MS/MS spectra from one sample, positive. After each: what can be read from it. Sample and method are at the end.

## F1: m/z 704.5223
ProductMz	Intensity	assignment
563.514	100	C33H72O4P+
81.071	11
95.086	10	C7H11+
109.103	7
97.102	5	C7H13+
135.118	5
227.182	5
398.335	5
224.277	4
97.066	4	C6H9O+
Annotation: The ion is C38H75NO8P+. Class: Glycerophospholipids. (p = 0.91). Retention time: 6.0 min.

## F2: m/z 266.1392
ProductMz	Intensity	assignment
146.097	100	C10H12N+
206.118	63	C12H16NO2+
120.081	25	C8H10N+
119.073	18	C8H9N+•
121.065	13	C8H9O+
135.081	10	C9H11O+
105.070	10	C8H9+
129.070	7	C10H9+
59.049	5	C3H7O+
103.054	5	C8H7+
118.065	4	C8H8N+
206.096	3
Annotation: The ion is C14H20NO4+. Class: Carboxylic acids and derivatives. (p = 1.00). Retention time: 6.0 min.

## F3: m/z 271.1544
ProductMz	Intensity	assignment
121.065	100	C8H9O+
93.070	38	C7H9+
89.060	24	C4H9O2+
95.049	20	C6H7O+
91.054	13	C7H7+
103.054	7	C8H7+
165.091	7	C10H13O2+
133.086	3
Annotation: The ion is C14H23O5+. Class: Phenol ethers. (p = 1.00). Retention time: 6.0 min.

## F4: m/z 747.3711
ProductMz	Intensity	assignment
233.132	100	C18H17+
261.128	34
376.195	24	C15H28N4O7+•
86.098	18
469.251	12	C21H35N5O7+•
116.071	9	C5H10NO2+
279.137	8
136.077	7
233.105	7
404.335	5
274.957	4
89.021	4
Annotation: Ion C39H51N6O9+, likely [M+H]+ of C39H50N6O9; structure open. Class: Polypeptides. (p = 0.95). Retention time: 6.0 min.
Possible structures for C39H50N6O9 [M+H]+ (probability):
  CC(C)CC(NC(=O)C(Cc1ccccc1)NC(=O)C1CCC(=O)N1)C(=O)N1CCCC1C(=O)NC(Cc1ccc(O)cc1)C(=O)N1CCCC1C(=O)O (in silico), p=0.18
  other, p=0.82

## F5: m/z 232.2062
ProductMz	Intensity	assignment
91.054	100	C7H7+
58.065	22	C3H8N+
140.143	15	C9H18N+
232.206	9	precursor
Annotation: The ion is C16H26N+. (p = 1.00). Retention time: 6.1 min.

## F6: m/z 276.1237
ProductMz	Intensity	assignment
188.107	100	C12H14NO+
216.103	99	C13H14NO2+
205.050	34	C11H9O4+
133.028	21	C8H5O2+
189.115	19	C12H15NO+•
107.049	14	C7H7O+
180.888	13
121.028	13	C7H5O2+
105.033	12	C7H5O+
226.895	12
161.024	12	C9H5O3+
190.027	12	C10H6O4+•
160.076	10	C10H10NO+
98.060	10	C5H8NO+
91.054	8	C7H7+
276.125	8	precursor
200.107	7	C13H14NO+
216.123	7
70.065	7	C4H8N+
128.107	7	C7H14NO+
145.064	6	C10H9O+
146.060	5	C9H8NO+
198.030	5
265.857	4
84.081	4
175.041	4
Annotation: The ion is C15H18NO4+. (p = 0.99). Retention time: 6.1 min.

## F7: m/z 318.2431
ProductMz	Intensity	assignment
91.054	100	C7H7+
58.065	34	C3H8N+
226.180	22	C13H24NO2+
318.242	21	precursor
Annotation: The ion is C20H32NO2+. (p = 1.00). Retention time: 6.1 min.

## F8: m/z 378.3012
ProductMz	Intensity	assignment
91.054	100	C7H7+
378.300	47	precursor
286.238	28	C16H32NO3+
Annotation: The ion is C23H40NO3+. (p = 1.00). Retention time: 6.2 min.

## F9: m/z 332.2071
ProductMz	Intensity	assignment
91.054	100	C7H7+
240.196	35	C14H26NO2+
121.065	23	C8H9O+
89.060	9	C4H9O2+
165.091	6	C10H13O2+
93.070	4	C7H9+
133.086	4
Annotation: The ion is C16H30NO6+. (p = 0.92). Retention time: 6.2 min.

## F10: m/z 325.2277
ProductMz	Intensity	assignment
86.096	100	C5H12N+
91.054	67	C7H7+ benzyl/tropylium
233.165	20	C14H21N2O+
84.080	17	C5H10N+
325.228	4	precursor
Annotation: Level 2: Denatonium | C21H29N2O | [M]+ | CC[N+](CC)(CC(=O)Nc1c(C)cccc1C)Cc1ccccc1 Isomers are not excluded. (Organic acids and derivatives > Carboxylic acids and derivatives). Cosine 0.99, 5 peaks. Retention time: 6.3 min.

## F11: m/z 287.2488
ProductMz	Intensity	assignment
91.054	100	C7H7+
195.186	29	C12H23N2+
58.065	27	C3H8N+
287.249	19	precursor
Annotation: Ion C19H31N2+, likely [M+H]+ of C19H30N2; structure open. (p = 0.83). Retention time: 6.3 min.

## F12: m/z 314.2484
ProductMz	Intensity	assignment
91.054	100	C7H7+
58.065	43	C3H8N+
222.186	34	C14H24NO+
314.249	30	precursor
218.094	4
98.866	4
256.198	3
235.903	3
86.101	3
143.962	3
Annotation: The ion is C21H32NO+. (p = 0.99). Retention time: 6.3 min.

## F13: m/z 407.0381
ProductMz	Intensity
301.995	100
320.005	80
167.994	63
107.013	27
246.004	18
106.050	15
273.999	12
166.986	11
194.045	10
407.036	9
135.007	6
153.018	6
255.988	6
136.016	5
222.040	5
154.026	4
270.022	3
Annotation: Unassigned. Retention time: 6.4 min.

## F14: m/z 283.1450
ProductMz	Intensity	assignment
105.033	100	C7H5O+
162.091	49	C10H12NO+
161.107	18	C10H13N2+
58.065	9	C3H8N+
89.060	5
95.049	5	C6H7O+
Annotation: Ion C17H19N2O2+, likely [M+H]+ of C17H18N2O2; structure open. Class: Benzene and substituted derivatives. (p = 0.98). Retention time: 6.4 min.
Possible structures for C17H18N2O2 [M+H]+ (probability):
  N-(3-benzamidopropyl)benzamide, O=C(NCCCNC(=O)c1ccccc1)c1ccccc1, p=0.15
  other, p=0.85

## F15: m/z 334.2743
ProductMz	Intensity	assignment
97.065	100	C6H9O+
181.160	59
91.055	47	C7H7+
334.278	21	precursor
199.171	17
136.113	13	C9H14N+
71.050	10	C4H7O+
81.070	8	C6H9+
71.086	8	C5H11+
87.044	8	C4H7O2+
93.070	7	C7H9+
107.049	7	C7H7O+
95.086	6	C7H11+
163.149	5	C12H19+
226.218	5
121.102	4
85.065	4
107.086	4
Annotation: The ion is C21H36NO2+. (p = 0.99). Retention time: 6.6 min.

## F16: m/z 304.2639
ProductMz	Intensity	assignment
91.054	100	C7H7+
58.065	38	C3H8N+
212.201	32	C13H26NO+
304.263	27	precursor
Annotation: Ion C20H34NO+, likely [M]+ of C20H34NO; structure open. Class: Benzene and substituted derivatives. (p = 0.95). Retention time: 6.6 min.
Possible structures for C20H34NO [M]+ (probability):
  CC(=O)CCCCCCCCC[N+](C)(C)Cc1ccccc1 (in silico), p=0.22
  other, p=0.78

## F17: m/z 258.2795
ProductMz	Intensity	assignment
69.070	100	C5H9+
258.280	46	precursor
111.117	24	C8H15+
55.054	18	C4H7+
58.065	18	C3H8N+
157.122	15
240.269	15	C16H34N+
184.170	13
139.112	13
112.112	11	C7H14N+
57.070	7	C4H9+
83.085	6	C6H11+
97.101	3
Annotation: Ion C16H36NO+, likely [M+H]+ of C16H35NO; structure open. (p = 0.95). Retention time: 6.7 min.

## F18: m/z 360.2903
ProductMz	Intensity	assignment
91.054	100	C7H7+
360.289	34	precursor
268.227	31	C16H30NO2+
225.185	4	C14H25O2+
Annotation: The ion is C23H38NO2+. Class: Benzene and substituted derivatives. (p = 1.00). Retention time: 6.7 min.

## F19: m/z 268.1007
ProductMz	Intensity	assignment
96.081	100	C6H10N+
109.065	40	C7H9O+
91.054	19	C7H7+
69.070	12	C5H9+
79.054	9	C6H7+
119.060	7
136.062	6
55.054	5	C4H7+
155.016	4
Annotation: Ion C13H18NO3S+, likely [M+H]+ of C13H17NO3S; structure open. Class: Benzene and substituted derivatives. (p = 0.98). Retention time: 6.8 min.
Possible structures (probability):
  5-cyanopentyl 4-methylbenzenesulfonate, Cc1ccc(S(=O)(=O)OCCCCCC#N)cc1 as [M+H]+, p=0.30
  (cyclohexylideneamino) 4-methylbenzenesulfonate, Cc1ccc(S(=O)(=O)ON=C2CCCCC2)cc1 as [M+H]+, p=0.07
  6-[(4-methylphenyl)sulfonylamino]hexanoic acid, Cc1ccc(S(=O)(=O)NCCCCCC(=O)O)cc1 as [M+H-H2O]+, p=0.03
  other, p=0.60

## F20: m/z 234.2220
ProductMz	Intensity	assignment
91.054	100	C7H7+
58.065	28	C3H8N+
142.159	20	C9H20N+
234.222	14	precursor
Annotation: Ion C16H28N+, likely [M+H]+ of C16H27N; structure open. Class: Benzene and substituted derivatives. (p = 0.94). Retention time: 6.8 min.

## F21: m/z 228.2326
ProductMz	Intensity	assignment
57.070	100	C4H9+
183.175	36	C12H23O+
228.233	19	precursor
67.054	15	C5H7+
86.096	13	C5H12N+
95.085	10	C7H11+
109.101	9	C8H13+
86.060	9	C4H8NO+
81.070	9	C6H9+
87.100	8
68.049	7	C4H6N+
55.054	6	C4H7+
85.065	6	C5H9O+
87.063	5
55.934	4
69.070	4	C5H9+
71.049	4	C4H7O+
114.055	4
Annotation: Ion C14H30NO+, likely [M+H]+ of C14H29NO; structure open. (p = 0.99). Retention time: 6.8 min.

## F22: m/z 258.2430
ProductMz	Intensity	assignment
69.070	100	C5H9+
111.117	22	C8H15+
258.246	22	precursor
184.171	21
112.113	21	C7H14N+
55.054	19	C4H7+
157.123	12
139.113	12
58.065	8	C3H8N+
57.070	7	C4H9+
83.086	5	C6H11+
81.070	4	C6H9+
Annotation: Ion C15H32NO2+, likely [M+H]+ of C15H31NO2; structure open. Class: Fatty Acyls. (p = 0.92). Retention time: 6.8 min.

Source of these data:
Sample origin: Escherichia coli
Mass spectrometer: Orbitrap ID-X
This injection: extract: butanol; method: Orbitrap ID-X LC-MS/MS
Dataset: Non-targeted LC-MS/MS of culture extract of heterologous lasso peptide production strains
